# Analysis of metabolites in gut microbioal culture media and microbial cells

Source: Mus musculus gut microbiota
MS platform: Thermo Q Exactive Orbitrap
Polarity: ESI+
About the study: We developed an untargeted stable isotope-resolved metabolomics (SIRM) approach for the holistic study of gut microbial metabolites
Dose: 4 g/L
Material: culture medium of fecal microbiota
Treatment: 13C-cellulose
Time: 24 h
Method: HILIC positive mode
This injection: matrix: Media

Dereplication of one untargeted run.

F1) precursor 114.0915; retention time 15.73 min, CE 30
72.081|100[C4H10N+ (loss of C2H2O)] 114.091|70[C6H12NO+ (precursor)] 70.066|64[C4H8N+ (loss of C2H4O)] 96.081|42[C6H10N+ (loss of H2O)] 95.061|19 55.055|11[C4H7+ (loss of C2H5NO)] 98.097|10 58.066|9[C3H8N+ (loss of C3H4O)] 112.087|9 68.050|6[C4H6N+ (loss of C2H6O)] 97.065|6 69.071|5[C5H9+ (loss of CH3NO)] 112.076|5 112.112|4 74.097|4 79.055|4[C6H7+ (loss of H2O + NH3)] 56.050|4 97.084|3 71.069|3 86.061|3 97.076|2 84.081|2 72.045|2
Assignment: Ion formula C6H12NO+; adduct and structure open.

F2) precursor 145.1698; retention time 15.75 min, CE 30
72.081|100[C4H10N+ (loss of C4H11N)] 100.112|31[C6H14N+ (loss of C2H7N)] 129.139|23[C7H17N2+ (loss of CH4)] 112.112|23 75.092|10[C3H11N2+ (loss of C5H10)] 58.066|7[C3H8N+ (loss of C5H13N)] 100.022|5 84.081|4 145.170|3[C8H21N2+ (precursor)] 101.116|3
Assignment: Ion formula C8H21N2+; adduct and structure open. Likely class: Organonitrogen compounds.

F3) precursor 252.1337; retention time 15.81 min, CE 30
84.081|100[C5H10N+ (loss of C7H8N2O3)] 130.086|83[C6H12NO2+ (loss of C6H6N2O)] 252.134|16[C12H18N3O3+ (precursor)] 123.055|8[C6H7N2O+ (loss of C6H11NO2)] 131.090|5 85.085|5 207.113|3
Assignment: Level 4: C12H17N3O3 | [M+H]+.

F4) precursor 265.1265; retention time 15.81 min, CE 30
265.127|100[C10H18N4NaO3+ (precursor)] 110.071|75[C5H8N3+ (loss of C5H10NNaO3)] 249.134|54 129.102|37[C6H13N2O+ (loss of C4H5N2NaO2)] 84.081|12[C5H10N+ (loss of C5H8N3NaO3)] 248.150|12 231.124|6 221.139|5 138.066|5[C6H8N3O+ (loss of C4H10NNaO2)] 72.082|3 83.061|2 166.061|2 86.097|2 176.118|2 136.021|2
Assignment: Ion formula C10H18N4NaO3+; adduct and structure open. Likely class: Carboxylic acids and derivatives. Another ion of the same compound would help confirm this.

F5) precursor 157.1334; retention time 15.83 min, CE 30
72.081|100[C4H10N+ (loss of C4H7NO)] 140.107|93[C8H14NO+ (loss of NH3)] 113.107|93[C6H13N2+ (loss of C2H4O)] 141.000|85 85.077|53[C4H9N2+ (loss of C4H8O)] 157.133|52[C8H17N2O+ (precursor)] 95.050|51 89.108|44[C4H13N2+ (loss of C4H4O)] 53.039|37[C4H5+ (loss of C4H12N2O)] 105.045|34 70.066|33[C4H8N+ (loss of C4H9NO)] 84.081|26[C5H10N+ (loss of C3H7NO)] 87.045|17 98.060|15[C5H8NO+ (loss of C3H9N)] 98.097|15[C6H12N+ (loss of C2H5NO)] 96.081|11[C6H10N+ (loss of C2H7NO)] 114.091|9[C6H12NO+ (loss of C2H5N)] 112.076|9[C6H10NO+ (loss of C2H7N)] 115.123|8[C6H15N2+ (loss of C2H2O)] 58.066|8[C3H8N+ (loss of C5H9NO)] 111.081|7[C7H11O+ (loss of CH6N2)] 114.111|6 141.138|6 112.112|6[C7H14N+ (loss of CH3NO)] 141.110|5 86.097|5[C5H12N+ (loss of C3H5NO)] 97.065|5[C6H9O+ (loss of C2H8N2)] 155.081|4
Assignment: Ion C8H17N2O+, likely [M+H]+ of C8H16N2O; structure open.

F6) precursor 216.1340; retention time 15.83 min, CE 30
199.107|100[C9H15N2O3+ (loss of NH3)] 216.134|59[C9H18N3O3+ (precursor)] 141.000|12 200.111|10 143.045|8[C5H7N2O3+ (loss of C4H11N)] 171.113|8[C8H15N2O2+ (loss of CH3NO)] 181.097|8[C9H13N2O2+ (loss of H2O + NH3)] 158.027|7 169.097|7[C8H13N2O2+ (loss of CH5NO)] 84.081|7[C5H10N+ (loss of C4H8N2O3)] 115.050|6[C4H7N2O2+ (loss of C5H11NO)] 129.102|5[C6H13N2O+ (loss of C3H5NO2)] 198.123|3 95.050|3 214.090|2 142.004|2
Assignment: Ion formula C9H18N3O3+; adduct and structure open. Likely class: Carboxylic acids and derivatives.

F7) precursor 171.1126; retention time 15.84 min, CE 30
171.113|100[C8H15N2O2+ (precursor)] 109.065|19[C7H9O+ (loss of CH6N2O)] 125.107|14[C7H13N2+ (loss of CH2O2)] 72.081|12[C4H10N+ (loss of C4H5NO2)] 100.112|12[C6H14N+ (loss of C2HNO2)] 169.097|7 125.096|7 89.071|7[C3H9N2O+ (loss of C5H6O)] 123.080|6 81.070|6[C6H9+ (loss of C2H6N2O2)] 126.091|6[C7H12NO+ (loss of CH3NO)] 111.081|6[C7H11O+ (loss of CH4N2O)] 111.044|5[C6H7O2+ (loss of C2H8N2)] 153.102|4[C8H13N2O+ (loss of H2O)] 142.086|3[C7H12NO2+ (loss of CH3N)] 154.086|3[C8H12NO2+ (loss of NH3)] 153.091|3 110.068|3 98.097|3[C6H12N+ (loss of C2H3NO2)] 152.070|3 72.045|3[C3H6NO+ (loss of C5H9NO)] 99.092|3[C5H11N2+ (loss of C3H4O2)] 169.086|2 83.086|2[C6H11+ (loss of C2H4N2O2)] 143.107|2 114.092|2[C6H12NO+ (loss of C2H3NO)] 85.065|2[C5H9O+ (loss of C3H6N2O)] 126.128|2
Assignment: Ion formula C8H15N2O2+; adduct and structure open.

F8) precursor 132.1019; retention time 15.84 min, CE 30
86.097|100[C5H12N+ (loss of CH2O2)] 72.081|17[C4H10N+ (loss of C2H4O2)] 114.091|15[C6H12NO+ (loss of H2O)] 116.098|13 87.100|7 88.076|6[C4H10NO+ (loss of C2H4O)] 84.045|5[C4H6NO+ (loss of C2H8O)] 132.102|5[C6H14NO2+ (precursor)] 69.071|3 70.066|3 72.045|2 84.081|2
Assignment: Ion C6H14NO2+, likely [M+H]+ of C6H13NO2; structure open. Likely class: Carboxylic acids and derivatives.
Structure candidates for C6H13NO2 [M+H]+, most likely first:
Leucine, CC(C)CC(N)C(=O)O: 29%
Isoleucine, CCC(C)C(N)C(=O)O: 10%
something else: 61%

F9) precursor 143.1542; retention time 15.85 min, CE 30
100.112|100[C6H14N+ (loss of C2H5N)] 72.081|64[C4H10N+ (loss of C4H9N)] 84.081|11[C5H10N+ (loss of C3H9N)] 143.154|10[C8H19N2+ (precursor)] 120.024|9 85.065|8 98.097|8[C6H12N+ (loss of C2H7N)] 70.066|7[C4H8N+ (loss of C4H11N)] 123.055|6 98.060|5 101.116|5 86.097|5[C5H12N+ (loss of C3H7N)] 55.055|5[C4H7+ (loss of C4H12N2)] 71.050|5 84.045|4 102.092|4 58.066|4 126.103|3 126.091|3 112.100|3 121.966|3 97.076|3 141.138|3 141.066|3 74.072|2 95.049|2 83.086|2 60.045|2
Assignment: Ion formula C8H19N2+; adduct and structure open.

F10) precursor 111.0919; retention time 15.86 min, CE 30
95.061|100[C5H7N2+ (loss of CH4)] 111.092|99[C6H11N2+ (precursor)] 70.066|16[C4H8N+ (loss of C2H3N)] 83.061|10[C4H7N2+ (loss of C2H4)] 97.076|5[C5H9N2+ (loss of CH2)] 81.070|5 109.065|4 55.055|4 93.070|4 84.081|3 109.076|3 68.050|2 67.055|2 69.071|2 79.055|2
Assignment: Ion formula C6H11N2+; adduct and structure open.

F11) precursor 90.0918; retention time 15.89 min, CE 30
72.081|100[C4H10N+ (loss of H2O)] 55.055|11[C4H7+ (loss of H2O + NH3)] 73.065|9[C4H9O+ (loss of NH3)] 73.085|6 90.092|3[C4H12NO+ (precursor)]
Assignment: Ion C4H12NO+, likely [M+H]+ of C4H11NO; structure open. Likely class: Organonitrogen compounds.
Structure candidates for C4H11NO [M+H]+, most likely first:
Dimethylethanolamine, CN(C)CCO: 36%
4-Amino-1-butanol, NCCCCO: 9%
3-aminobutan-2-ol, CC(N)C(C)O: 4%
something else: 51%

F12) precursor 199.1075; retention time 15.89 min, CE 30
199.108|100[C9H15N2O3+ (precursor)] 84.081|18[C5H10N+ (loss of C4H5NO3)] 109.076|13[C6H9N2+ (loss of C3H6O3)] 115.050|11[C4H7N2O2+ (loss of C5H8O)] 171.113|11[C8H15N2O2+ (loss of CO)] 123.081|11[C8H11O+ (loss of CH4N2O2)] 129.102|10[C6H13N2O+ (loss of C3H2O2)] 169.097|9[C8H13N2O2+ (loss of CH2O)] 143.045|9[C5H7N2O3+ (loss of C4H8)] 181.097|7[C9H13N2O2+ (loss of H2O)] 70.066|7[C4H8N+ (loss of C5H7NO3)] 72.081|6[C4H10N+ (loss of C5H5NO3)] 153.102|4[C8H13N2O+ (loss of CH2O2)] 85.040|4[C3H5N2O+ (loss of C6H10O2)] 74.097|3[C4H12N+ (loss of C5H3NO3)] 197.129|3 183.076|3[C8H11N2O3+ (loss of CH4)] 126.091|3[C7H12NO+ (loss of C2H3NO2)] 181.122|2 183.113|2 112.076|2[C6H10NO+ (loss of C3H5NO2)] 154.159|2 139.086|2[C7H11N2O+ (loss of C2H4O2)] 101.108|2[C5H13N2+ (loss of C4H2O3)] 69.071|2[C5H9+ (loss of C4H6N2O3)] 141.054|2[C7H9O3+ (loss of C2H6N2)] 100.076|2[C5H10NO+ (loss of C4H5NO2)] 86.097|2[C5H12N+ (loss of C4H3NO3)]
Assignment: Ion formula C9H15N2O3+; adduct and structure open.
